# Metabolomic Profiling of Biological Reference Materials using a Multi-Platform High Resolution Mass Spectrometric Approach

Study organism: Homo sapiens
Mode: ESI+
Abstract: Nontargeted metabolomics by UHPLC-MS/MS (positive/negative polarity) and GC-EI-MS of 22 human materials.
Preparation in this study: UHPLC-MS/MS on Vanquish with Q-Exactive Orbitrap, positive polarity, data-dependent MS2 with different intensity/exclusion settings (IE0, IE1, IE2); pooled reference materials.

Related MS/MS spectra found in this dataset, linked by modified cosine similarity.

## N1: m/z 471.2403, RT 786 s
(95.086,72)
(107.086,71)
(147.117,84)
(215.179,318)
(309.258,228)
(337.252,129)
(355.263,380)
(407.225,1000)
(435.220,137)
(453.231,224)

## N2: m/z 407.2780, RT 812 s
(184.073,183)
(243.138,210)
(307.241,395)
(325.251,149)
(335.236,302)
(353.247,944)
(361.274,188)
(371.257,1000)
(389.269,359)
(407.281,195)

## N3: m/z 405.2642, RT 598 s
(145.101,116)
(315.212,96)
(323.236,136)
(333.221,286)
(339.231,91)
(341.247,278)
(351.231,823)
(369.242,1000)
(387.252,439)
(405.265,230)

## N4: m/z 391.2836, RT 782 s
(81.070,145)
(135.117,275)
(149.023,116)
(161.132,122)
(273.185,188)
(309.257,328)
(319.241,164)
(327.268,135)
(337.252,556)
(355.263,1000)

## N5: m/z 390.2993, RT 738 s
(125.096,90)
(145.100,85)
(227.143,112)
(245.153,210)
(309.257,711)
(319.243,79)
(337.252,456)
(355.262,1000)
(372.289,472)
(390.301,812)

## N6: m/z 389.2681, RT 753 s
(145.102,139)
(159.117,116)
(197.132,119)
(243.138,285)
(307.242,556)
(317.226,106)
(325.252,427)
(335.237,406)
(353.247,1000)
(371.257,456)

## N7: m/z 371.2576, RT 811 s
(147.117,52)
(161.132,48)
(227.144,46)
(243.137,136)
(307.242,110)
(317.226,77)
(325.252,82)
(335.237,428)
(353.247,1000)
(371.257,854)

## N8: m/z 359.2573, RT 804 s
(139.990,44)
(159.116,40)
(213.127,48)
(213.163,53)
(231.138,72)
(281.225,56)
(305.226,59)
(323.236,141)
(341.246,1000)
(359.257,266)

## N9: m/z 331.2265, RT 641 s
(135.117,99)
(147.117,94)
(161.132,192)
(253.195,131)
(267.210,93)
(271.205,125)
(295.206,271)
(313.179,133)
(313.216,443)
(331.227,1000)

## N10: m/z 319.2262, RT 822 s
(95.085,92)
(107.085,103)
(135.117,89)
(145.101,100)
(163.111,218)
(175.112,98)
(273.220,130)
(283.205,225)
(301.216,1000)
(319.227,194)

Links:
N6 to N2: +18.010, +H2O
N6 to N4: +2.015, +H2
N7 to N6: +18.011, +H2O
N6 to N3: +15.996, +O
N5 to N4: +0.984, +O -HN
N4 to N1: +79.957, +O3S
N10 to N7: +52.031, +C4H4
N8 to N7: +12.000, +C
N9 to N7: +40.031, +C3H4

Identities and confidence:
N2: Formula C24H38O5, ion [M+H]+. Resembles 3-alpha-7-beta-12-keto (CC(CCC(=O)O)C1CCC2C3C(O)CC4CC(O)CCC4(C)C3CC(=O)C12C) but not peak for peak; possibly an isomer. Class: Steroids and steroid derivatives.
N6: The ion is C24H37O4+. Class: Steroids and steroid derivatives. Confidence 1.00.
N4: The ion is C24H39O4+. Class: Steroids and steroid derivatives.
N7: The ion is C24H35O3+. Class: Steroids and steroid derivatives.
N3: Ion C24H37O5+, likely [M+H]+ of C24H36O5; structure open. Class: Steroids and steroid derivatives. Confidence 0.84.
N5: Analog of 12-Ketolithocholic acid (CC(CCC(=O)O)C1CCC2C3CCC4CC(O)CCC4(C)C3CC(=O)C12C); mass difference -0.9840, +HN -O. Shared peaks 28, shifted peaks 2. Formula C24H39NO3, [M+H]+. The link is tentative.
N1: Fragment formulas: 453.231 C24H37O6S+, 407.225 C23H35O4S+, 309.258 C23H33+, 215.179 C16H23+. Level 3: related to the [M+H]+ ion of 12-Ketolithocholic acid, CC(CCC(=O)O)C1CCC2C3CCC4CC(O)CCC4(C)C3CC(=O)C12C, with +O3S (+79.9568 Da). (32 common, 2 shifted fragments) That gives C24H38O7S ([M+H]+). The scaffold is a hypothesis.
N10: The ion is C20H31O3+.
N8: The ion is C23H35O3+. Class: Steroids and steroid derivatives.
N9: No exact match. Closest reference: 9-acetyl-17-hydroxy-10,14-dimethyl-20-oxahexacyclo[11.9.0.0<2,10>.0<4,9>.0<14, 19>.0<19,21>]docosane, CC(=O)C12CCCCC1CC1C3CC4OC45CC(O)CCC5(C)C3CCC12C ([M+H]+ 387.2894), shifted by -56.0626 (-C4H8). 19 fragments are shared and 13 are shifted. So [M+H]+ of C21H30O3. The formula is firmer than the structure.
